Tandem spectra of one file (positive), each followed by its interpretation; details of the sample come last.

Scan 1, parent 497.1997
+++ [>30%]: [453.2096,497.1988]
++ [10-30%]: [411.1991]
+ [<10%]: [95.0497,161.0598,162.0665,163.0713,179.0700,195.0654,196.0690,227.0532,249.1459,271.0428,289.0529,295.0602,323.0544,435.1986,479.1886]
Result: Ion C22H34NaO11+, likely [M+Na]+ of C22H34O11; structure open. Estimated probability 0.91. RT 4.4 min.
Annotated peaks: 161.0598 C10H9O2+; 195.0654 C10H11O4+; 227.0532 C8H12NaO6+; 249.1459 C13H22NaO3+; 271.0428 C9H12NaO8+; 289.0529 C9H14NaO9+; 411.1991 C19H32NaO8+ loss of C3H2O3; 435.1986 C21H32NaO8+ loss of CH2O3; 453.2096 C21H34NaO9+ loss of CO2; 479.1886 C22H32NaO10+ loss of H2O; 497.1988 C22H34NaO11+ (precursor)

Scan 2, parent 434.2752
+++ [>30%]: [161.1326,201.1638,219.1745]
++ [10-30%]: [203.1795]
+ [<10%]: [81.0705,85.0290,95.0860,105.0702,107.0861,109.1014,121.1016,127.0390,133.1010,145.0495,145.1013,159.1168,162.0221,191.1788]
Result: Ion C21H40NO8+, likely [M+NH4]+ of C21H36O8; structure open. Class: Prenol lipids. Estimated probability 0.99. RT 4.4 min.
Annotated peaks: 161.1326 C12H17+; 191.1788 C14H23+; 201.1638 C15H21+; 203.1795 C15H23+; 219.1745 C15H23O+

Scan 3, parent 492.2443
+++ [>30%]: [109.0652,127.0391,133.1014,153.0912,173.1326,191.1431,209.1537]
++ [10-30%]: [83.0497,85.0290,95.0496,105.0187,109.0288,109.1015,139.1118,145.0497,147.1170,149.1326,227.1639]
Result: Ion C22H38NO11+, likely [M+NH4]+ of C22H34O11; structure open. Estimated probability 0.99. RT 4.4 min.
Annotated peaks: 83.0497 C5H7O+; 85.0290 C4H5O2+; 95.0496 C6H7O+; 105.0187 C3H5O4+; 109.0288 C6H5O2+; 109.0652 C7H9O+; 109.1015 C8H13+; 127.0391 C6H7O3+; 133.1014 C10H13+; 139.1118 C9H15O+; 145.0497 C6H9O4+; 147.1170 C11H15+; 149.1326 C11H17+; 153.0912 C9H13O2+; 173.1326 C13H17+; 191.1431 C13H19O+; 209.1537 C13H21O2+; 227.1639 C13H23O3+

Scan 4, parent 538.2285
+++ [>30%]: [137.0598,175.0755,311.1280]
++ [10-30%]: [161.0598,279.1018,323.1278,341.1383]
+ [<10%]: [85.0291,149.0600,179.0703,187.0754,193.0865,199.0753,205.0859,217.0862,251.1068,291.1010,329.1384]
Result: Dehydrodiconiferyl alcohol 4-O-beta-D-glucopyranoside, C26H32O11, [M+NH4]+, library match (level 2). SMILES COc1cc(C2Oc3c(OC)cc(C=CCO)cc3C2CO)ccc1OC1OC(CO)C(O)C(O)C1O No standard was run, so an isomer is possible. RT 4.4 min.
Annotated peaks: 85.0291 C4H5O2+; 137.0598 C8H9O2+; 149.0600 C9H9O2+; 161.0598 C10H9O2+; 175.0755 C11H11O2+; 187.0754 C12H11O2+; 193.0865 C11H13O3+; 199.0753 C13H11O2+; 205.0859 C12H13O3+; 217.0862 C13H13O3+; 251.1068 C17H15O2+; 279.1018 C18H15O3+; 291.1010 C19H15O3+; 311.1280 C19H19O4+; 329.1384 C19H21O5+; 341.1383 C20H21O5+

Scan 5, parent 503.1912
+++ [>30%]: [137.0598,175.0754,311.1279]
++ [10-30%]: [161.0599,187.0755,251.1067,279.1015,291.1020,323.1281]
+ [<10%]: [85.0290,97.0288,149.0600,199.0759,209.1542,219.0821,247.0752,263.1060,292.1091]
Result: Ion formula C26H31O10+; adduct and structure open. Estimated probability 1.00. RT 4.4 min.
Annotated peaks: 85.0290 C4H5O2+; 137.0598 C8H9O2+; 161.0599 C10H9O2+; 175.0754 C11H11O2+; 187.0755 C12H11O2+; 199.0759 C13H11O2+; 209.1542 C13H21O2+; 251.1067 C17H15O2+; 279.1015 C18H15O3+; 291.1020 C19H15O3+; 311.1279 C19H19O4+; 323.1281 C20H19O4+

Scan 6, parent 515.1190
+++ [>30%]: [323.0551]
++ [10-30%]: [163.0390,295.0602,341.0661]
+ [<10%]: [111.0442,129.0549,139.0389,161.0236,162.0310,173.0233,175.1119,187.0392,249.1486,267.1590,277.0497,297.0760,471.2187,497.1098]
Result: Ion formula C25H23O12+; adduct and structure open. Estimated probability 0.96. RT 4.4 min.
Annotated peaks: 161.0236 C9H5O3+; 163.0390 C9H7O3+; 187.0392 C11H7O3+; 295.0602 C17H11O5+; 297.0760 C17H13O5+; 323.0551 C18H11O6+; 341.0661 C18H13O7+; 497.1098 C25H21O11+ loss of H2O

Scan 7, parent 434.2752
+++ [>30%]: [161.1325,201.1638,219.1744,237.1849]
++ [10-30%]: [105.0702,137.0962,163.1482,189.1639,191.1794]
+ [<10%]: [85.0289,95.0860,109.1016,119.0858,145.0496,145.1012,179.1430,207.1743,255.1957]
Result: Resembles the [M+NH4]+ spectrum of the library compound (CC(=O)CCC1=C(C)C(OC2OC(CO)C(O)C(O)C2O)C(O)CC1(C)C, m/z 406.2435); the precursor differs by +C2H4. (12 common, 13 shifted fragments) That gives C21H36O8 ([M+NH4]+). The scaffold is a hypothesis. RT 4.5 min.
Annotated peaks: 85.0289 C4H5O2+; 95.0860 C7H11+; 105.0702 C8H9+; 109.1016 C8H13+; 119.0858 C9H11+; 137.0962 C9H13O+; 145.0496 C6H9O4+; 145.1012 C11H13+; 161.1325 C12H17+; 163.1482 C12H19+; 179.1430 C12H19O+; 191.1794 C14H23+; 201.1638 C15H21+; 219.1744 C15H23O+; 237.1849 C15H25O2+; 255.1957 C15H27O3+

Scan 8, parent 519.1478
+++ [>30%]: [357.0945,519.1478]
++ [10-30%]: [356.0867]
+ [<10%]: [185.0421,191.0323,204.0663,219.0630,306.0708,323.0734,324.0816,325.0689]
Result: Ion C23H28NaO12+, likely [M+Na]+ of C23H28O12; structure open. Estimated probability 0.97. RT 4.5 min.
Annotated peaks: 324.0816 C13H17NaO8+•; 325.0689 C16H14NaO6+; 356.0867 C17H17NaO7+•; 357.0945 C17H18NaO7+; 519.1478 C23H28NaO12+ (precursor)

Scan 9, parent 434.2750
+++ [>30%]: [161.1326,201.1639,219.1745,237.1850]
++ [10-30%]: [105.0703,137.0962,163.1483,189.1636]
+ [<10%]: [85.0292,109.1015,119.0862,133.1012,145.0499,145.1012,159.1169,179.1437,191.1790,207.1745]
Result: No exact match. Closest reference: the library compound, CC(=O)CCC1=C(C)C(OC2OC(CO)C(O)C(O)C2O)C(O)CC1(C)C ([M+NH4]+ 406.2435), shifted by +28.0313 (+C2H4). (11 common, 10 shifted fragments) So [M+NH4]+ of C21H36O8. The scaffold is a hypothesis. RT 4.5 min.
Annotated peaks: 85.0292 C4H5O2+; 105.0703 C8H9+; 109.1015 C8H13+; 119.0862 C9H11+; 133.1012 C10H13+; 137.0962 C9H13O+; 145.0499 C6H9O4+; 145.1012 C11H13+; 159.1169 C12H15+; 161.1326 C12H17+; 163.1483 C12H19+; 179.1437 C12H19O+; 191.1790 C14H23+; 201.1639 C15H21+; 219.1745 C15H23O+; 237.1850 C15H25O2+

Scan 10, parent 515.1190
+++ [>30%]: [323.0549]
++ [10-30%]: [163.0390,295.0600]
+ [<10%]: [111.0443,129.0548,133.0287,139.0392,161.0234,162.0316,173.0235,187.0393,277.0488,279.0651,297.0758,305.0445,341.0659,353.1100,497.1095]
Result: Ion formula C25H23O12+; adduct and structure open. Estimated probability 0.96. RT 4.5 min.
Annotated peaks: 161.0234 C9H5O3+; 163.0390 C9H7O3+; 295.0600 C17H11O5+; 297.0758 C17H13O5+; 323.0549 C18H11O6+; 341.0659 C18H13O7+

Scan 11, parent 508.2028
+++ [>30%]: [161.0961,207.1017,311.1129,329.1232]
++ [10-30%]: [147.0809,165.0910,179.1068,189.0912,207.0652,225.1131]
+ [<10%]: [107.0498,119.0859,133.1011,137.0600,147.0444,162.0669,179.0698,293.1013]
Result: Ion C21H34NO13+, likely [M+NH4]+ of C21H30O13; structure open. Estimated probability 0.98. RT 4.5 min.
Annotated peaks: 107.0498 C7H7O+; 119.0859 C9H11+; 133.1011 C10H13+; 137.0600 C8H9O2+; 147.0444 C9H7O2+; 147.0809 C10H11O+; 161.0961 C11H13O+; 165.0910 C10H13O2+; 179.0698 C10H11O3+; 179.1068 C11H15O2+; 189.0912 C12H13O2+; 207.0652 C11H11O4+; 207.1017 C12H15O3+; 225.1131 C12H17O4+; 311.1129 C15H19O7+; 329.1232 C15H21O8+

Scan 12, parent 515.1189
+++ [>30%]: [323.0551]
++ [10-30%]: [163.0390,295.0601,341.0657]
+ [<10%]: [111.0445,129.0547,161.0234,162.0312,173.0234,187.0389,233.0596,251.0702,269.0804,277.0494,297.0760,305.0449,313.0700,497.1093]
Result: Ion formula C25H23O12+; adduct and structure open. Estimated probability 0.96. RT 4.5 min.
Annotated peaks: 161.0234 C9H5O3+; 163.0390 C9H7O3+; 269.0804 C16H13O4+; 295.0601 C17H11O5+; 297.0760 C17H13O5+; 313.0700 C17H13O6+; 323.0551 C18H11O6+; 341.0657 C18H13O7+; 497.1093 C25H21O11+ loss of H2O

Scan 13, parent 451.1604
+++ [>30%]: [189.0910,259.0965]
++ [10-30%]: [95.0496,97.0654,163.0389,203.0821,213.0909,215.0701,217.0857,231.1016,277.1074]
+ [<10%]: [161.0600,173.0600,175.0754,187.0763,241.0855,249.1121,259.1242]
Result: Ion formula C22H27O10+; adduct and structure open. Estimated probability 1.00. RT 4.5 min.
Annotated peaks: 95.0496 C6H7O+; 97.0654 C6H9O+; 161.0600 C10H9O2+; 163.0389 C9H7O3+; 173.0600 C11H9O2+; 189.0910 C12H13O2+; 213.0909 C14H13O2+; 215.0701 C13H11O3+; 217.0857 C13H13O3+; 231.1016 C14H15O3+; 249.1121 C14H17O4+; 259.0965 C15H15O4+; 277.1074 C15H17O5+

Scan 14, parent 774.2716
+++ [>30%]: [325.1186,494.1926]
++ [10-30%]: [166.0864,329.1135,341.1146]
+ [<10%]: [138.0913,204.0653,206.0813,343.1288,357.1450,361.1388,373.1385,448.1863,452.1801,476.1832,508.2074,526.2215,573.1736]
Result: Unknown. RT 4.6 min.

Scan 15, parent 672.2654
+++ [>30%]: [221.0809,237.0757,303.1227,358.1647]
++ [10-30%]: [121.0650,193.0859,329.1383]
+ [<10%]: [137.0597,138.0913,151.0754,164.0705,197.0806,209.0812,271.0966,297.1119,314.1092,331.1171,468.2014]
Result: Ion C34H42NO13+, likely [M+H]+ of C34H41NO13; structure open. Estimated probability 0.97. RT 4.6 min.
Annotated peaks: 121.0650 C8H9O+; 137.0597 C8H9O2+; 151.0754 C9H11O2+; 164.0705 C9H10NO2+; 193.0859 C11H13O3+; 197.0806 C10H13O4+; 221.0809 C12H13O4+; 237.0757 C12H13O5+; 271.0966 C16H15O4+; 297.1119 C18H17O4+; 303.1227 C17H19O5+; 329.1383 C19H21O5+; 331.1171 C18H19O6+; 358.1647 C20H24NO5+; 468.2014 C26H30NO7+

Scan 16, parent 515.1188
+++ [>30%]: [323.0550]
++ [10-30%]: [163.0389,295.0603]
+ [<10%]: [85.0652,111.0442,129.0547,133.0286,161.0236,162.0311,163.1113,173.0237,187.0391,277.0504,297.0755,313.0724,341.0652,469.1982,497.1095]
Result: Ion formula C25H23O12+; adduct and structure open. Estimated probability 0.96. RT 4.6 min.
Annotated peaks: 161.0236 C9H5O3+; 163.0389 C9H7O3+; 295.0603 C17H11O5+; 297.0755 C17H13O5+; 323.0550 C18H11O6+; 341.0652 C18H13O7+

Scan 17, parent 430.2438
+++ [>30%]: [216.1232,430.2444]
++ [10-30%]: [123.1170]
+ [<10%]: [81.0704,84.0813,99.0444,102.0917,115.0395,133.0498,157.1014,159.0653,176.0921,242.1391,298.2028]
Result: Ion formula C21H36NO8+; adduct and structure open. Class: Carboxylic acids and derivatives. Estimated probability 0.99. RT 4.6 min.
Annotated peaks: 123.1170 C9H15+; 159.0653 C7H11O4+; 176.0921 C7H14NO4+; 216.1232 C10H18NO4+; 430.2444 C21H36NO8+ (precursor)

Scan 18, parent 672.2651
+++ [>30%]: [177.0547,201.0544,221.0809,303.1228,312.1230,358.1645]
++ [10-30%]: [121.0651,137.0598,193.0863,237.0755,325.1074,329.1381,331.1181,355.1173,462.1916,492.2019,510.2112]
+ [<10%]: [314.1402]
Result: Ion C34H42NO13+, likely [M+H]+ of C34H41NO13; structure open. Estimated probability 0.95. RT 4.6 min.
Annotated peaks: 121.0651 C8H9O+; 137.0598 C8H9O2+; 177.0547 C10H9O3+; 193.0863 C11H13O3+; 201.0544 C12H9O3+; 221.0809 C12H13O4+; 237.0755 C12H13O5+; 303.1228 C17H19O5+; 312.1230 C18H18NO4+; 325.1074 C19H17O5+; 329.1381 C19H21O5+; 331.1181 C18H19O6+; 355.1173 C20H19O6+; 358.1645 C20H24NO5+; 462.1916 C27H28NO6+; 492.2019 C28H30NO7+; 510.2112 C25H34O11+•

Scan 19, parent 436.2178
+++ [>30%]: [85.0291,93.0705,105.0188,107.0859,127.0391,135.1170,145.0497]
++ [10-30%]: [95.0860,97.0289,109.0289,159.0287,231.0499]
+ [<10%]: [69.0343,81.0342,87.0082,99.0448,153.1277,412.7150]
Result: Ion C19H34NO10+, likely [M+NH4]+ of C19H30O10; structure open. Estimated probability 0.99. RT 4.6 min.
Ranked candidates for C19H30O10 [M+NH4]+: CC(C)C1=CC(OC2OC(COC(=O)CC(=O)O)C(O)C(O)C2O)C(C)(O)CC1, p=10%; CC(C)C1=C(OC2OC(COC(=O)CC(=O)O)C(O)C(O)C2O)CC(C)(O)CC1, p=4%; none of these, p=86%
Annotated peaks: 69.0343 C4H5O+; 81.0342 C5H5O+; 85.0291 C4H5O2+; 87.0082 C3H3O3+; 93.0705 C7H9+; 95.0860 C7H11+; 97.0289 C5H5O2+; 99.0448 C5H7O2+; 105.0188 C3H5O4+; 107.0859 C8H11+; 109.0289 C6H5O2+; 127.0391 C6H7O3+; 135.1170 C10H15+; 145.0497 C6H9O4+; 153.1277 C10H17O+; 159.0287 C6H7O5+; 231.0499 C9H11O7+

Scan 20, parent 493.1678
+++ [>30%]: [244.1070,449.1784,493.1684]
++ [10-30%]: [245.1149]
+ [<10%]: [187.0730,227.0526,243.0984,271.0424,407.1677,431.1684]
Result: Ion C22H30NaO11+, likely [M+Na]+ of C22H30O11; structure open. Estimated probability 0.94. RT 4.6 min.
Annotated peaks: 244.1070 C13H17NaO3+•; 245.1149 C13H18NaO3+; 271.0424 C9H12NaO8+; 407.1677 C19H28NaO8+ loss of C3H2O3; 449.1784 C21H30NaO9+ loss of CO2; 493.1684 C22H30NaO11+ (precursor)

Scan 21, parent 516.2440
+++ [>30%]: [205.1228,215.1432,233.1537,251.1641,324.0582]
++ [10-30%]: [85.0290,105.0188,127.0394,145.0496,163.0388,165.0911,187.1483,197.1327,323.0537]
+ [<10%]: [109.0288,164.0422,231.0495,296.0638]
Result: Ion C24H38NO11+, likely [M+NH4]+ of C24H34O11; structure open. Estimated probability 0.98. RT 4.6 min.
Annotated peaks: 85.0290 C4H5O2+; 105.0188 C3H5O4+; 109.0288 C6H5O2+; 127.0394 C6H7O3+; 145.0496 C6H9O4+; 163.0388 C9H7O3+; 165.0911 C10H13O2+; 187.1483 C14H19+; 197.1327 C15H17+; 205.1228 C13H17O2+; 215.1432 C15H19O+; 231.0495 C9H11O7+; 233.1537 C15H21O2+; 251.1641 C15H23O3+

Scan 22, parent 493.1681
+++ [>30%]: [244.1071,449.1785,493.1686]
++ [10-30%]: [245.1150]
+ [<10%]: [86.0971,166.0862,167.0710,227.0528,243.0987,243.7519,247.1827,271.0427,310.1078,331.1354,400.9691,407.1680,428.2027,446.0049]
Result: Ion C22H30NaO11+, likely [M+Na]+ of C22H30O11; structure open. Estimated probability 0.94. RT 4.6 min.
Annotated peaks: 244.1071 C13H17NaO3+•; 245.1150 C13H18NaO3+; 271.0427 C9H12NaO8+; 407.1680 C19H28NaO8+ loss of C3H2O3; 449.1785 C21H30NaO9+ loss of CO2; 493.1686 C22H30NaO11+ (precursor)

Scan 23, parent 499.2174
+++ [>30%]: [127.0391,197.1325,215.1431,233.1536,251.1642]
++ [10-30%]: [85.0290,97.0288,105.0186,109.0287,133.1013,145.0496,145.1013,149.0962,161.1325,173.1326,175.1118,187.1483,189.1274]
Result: Ion formula C24H35O11+; adduct and structure open. Class: Prenol lipids. Estimated probability 0.99. RT 4.6 min.
Annotated peaks: 85.0290 C4H5O2+; 97.0288 C5H5O2+; 105.0186 C3H5O4+; 109.0287 C6H5O2+; 127.0391 C6H7O3+; 133.1013 C10H13+; 145.0496 C6H9O4+; 145.1013 C11H13+; 149.0962 C10H13O+; 161.1325 C12H17+; 173.1326 C13H17+; 175.1118 C12H15O+; 187.1483 C14H19+; 189.1274 C13H17O+; 197.1325 C15H17+; 215.1431 C15H19O+; 233.1536 C15H21O2+; 251.1642 C15H23O3+

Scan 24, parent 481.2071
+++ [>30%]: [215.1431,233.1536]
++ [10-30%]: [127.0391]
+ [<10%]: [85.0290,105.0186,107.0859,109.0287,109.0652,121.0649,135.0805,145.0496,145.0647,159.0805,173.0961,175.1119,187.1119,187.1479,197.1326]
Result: Ion formula C24H33O10+; adduct and structure open. Class: Prenol lipids. Estimated probability 0.99. RT 4.6 min.
Annotated peaks: 85.0290 C4H5O2+; 127.0391 C6H7O3+; 135.0805 C9H11O+; 159.0805 C11H11O+; 173.0961 C12H13O+; 175.1119 C12H15O+; 187.1119 C13H15O+; 187.1479 C14H19+; 197.1326 C15H17+; 215.1431 C15H19O+; 233.1536 C15H21O2+

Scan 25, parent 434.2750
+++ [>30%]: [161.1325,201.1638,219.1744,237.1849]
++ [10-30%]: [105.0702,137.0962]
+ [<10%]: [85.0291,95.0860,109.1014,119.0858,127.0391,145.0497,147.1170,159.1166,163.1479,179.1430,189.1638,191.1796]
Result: Level 3: related to the [M+NH4]+ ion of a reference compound, CC(=O)CCC1=C(C)C(OC2OC(CO)C(O)C(O)C2O)C(O)CC1(C)C, with +C2H4 (+28.0313 Da). (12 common, 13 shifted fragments) That gives C21H36O8 ([M+NH4]+). Treat the relationship as a lead only. RT 4.6 min.
Annotated peaks: 85.0291 C4H5O2+; 95.0860 C7H11+; 105.0702 C8H9+; 109.1014 C8H13+; 119.0858 C9H11+; 137.0962 C9H13O+; 145.0497 C6H9O4+; 147.1170 C11H15+; 159.1166 C12H15+; 161.1325 C12H17+; 163.1479 C12H19+; 179.1430 C12H19O+; 191.1796 C14H23+; 201.1638 C15H21+; 219.1744 C15H23O+; 237.1849 C15H25O2+

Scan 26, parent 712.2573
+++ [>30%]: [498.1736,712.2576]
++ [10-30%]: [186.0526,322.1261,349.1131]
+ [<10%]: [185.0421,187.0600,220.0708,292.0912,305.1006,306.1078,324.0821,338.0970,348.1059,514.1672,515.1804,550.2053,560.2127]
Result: Ion C34H43NNaO14+, likely [M+Na]+ of C34H43NO14; structure open. Estimated probability 0.93. RT 4.6 min.
Annotated peaks: 186.0526 C9H9NNaO2+; 220.0708 C10H13NaO4+•; 322.1261 C14H21NNaO6+; 348.1059 C15H19NNaO7+; 349.1131 C14H21O10+; 498.1736 C24H29NNaO9+; 550.2053 C28H33NNaO9+; 712.2576 C34H43NNaO14+ (precursor)

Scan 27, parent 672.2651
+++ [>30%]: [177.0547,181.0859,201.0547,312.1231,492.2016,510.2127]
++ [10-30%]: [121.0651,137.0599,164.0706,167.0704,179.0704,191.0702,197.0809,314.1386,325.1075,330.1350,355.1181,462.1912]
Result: Ion C34H42NO13+, likely [M+H]+ of C34H41NO13; structure open. Estimated probability 0.99. RT 4.6 min.
Annotated peaks: 121.0651 C8H9O+; 137.0599 C8H9O2+; 164.0706 C9H10NO2+; 167.0704 C9H11O3+; 177.0547 C10H9O3+; 179.0704 C10H11O3+; 181.0859 C10H13O3+; 191.0702 C11H11O3+; 197.0809 C10H13O4+; 201.0547 C12H9O3+; 312.1231 C18H18NO4+; 314.1386 C18H20NO4+; 325.1075 C19H17O5+; 330.1350 C18H20NO5+; 355.1181 C20H19O6+; 462.1912 C27H28NO6+; 492.2016 C28H30NO7+; 510.2127 C28H32NO8+

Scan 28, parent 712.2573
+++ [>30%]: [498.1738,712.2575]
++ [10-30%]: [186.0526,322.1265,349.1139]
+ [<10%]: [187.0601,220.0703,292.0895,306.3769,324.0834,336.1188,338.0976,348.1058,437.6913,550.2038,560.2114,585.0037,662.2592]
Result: Ion C34H43NNaO14+, likely [M+Na]+ of C34H43NO14; structure open. Estimated probability 0.93. RT 4.6 min.
Annotated peaks: 186.0526 C9H9NNaO2+; 187.0601 C8H11O5+; 220.0703 C10H13NaO4+•; 322.1265 C14H21NNaO6+; 348.1058 C15H19NNaO7+; 349.1139 C14H21O10+; 498.1738 C24H29NNaO9+; 550.2038 C28H33NNaO9+; 560.2114 C26H35NNaO11+; 712.2575 C34H43NNaO14+ (precursor)

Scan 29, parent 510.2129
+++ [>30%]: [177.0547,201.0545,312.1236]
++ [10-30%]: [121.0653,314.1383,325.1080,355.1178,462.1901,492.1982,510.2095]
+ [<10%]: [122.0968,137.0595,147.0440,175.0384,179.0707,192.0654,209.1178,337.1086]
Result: Ion formula C28H32NO8+; adduct and structure open. May be an in-source fragment. Estimated probability 1.00. RT 4.6 min.
Annotated peaks: 121.0653 C8H9O+; 122.0968 C8H12N+; 137.0595 C8H9O2+; 147.0440 C9H7O2+; 175.0384 C10H7O3+; 177.0547 C10H9O3+; 179.0707 C10H11O3+; 192.0654 C10H10NO3+; 201.0545 C12H9O3+; 209.1178 C12H17O3+; 312.1236 C18H18NO4+; 314.1383 C18H20NO4+; 325.1080 C19H17O5+; 337.1086 C20H17O5+; 355.1178 C20H19O6+; 510.2095 C28H32NO8+ (precursor)

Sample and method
Study organism: Viridiplantae
Mass spectrometer: Orbitrap Fusion
Setting: botanical garden, adult live plants
Dataset: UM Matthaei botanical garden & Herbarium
Keywords: Plant peptides
Accession: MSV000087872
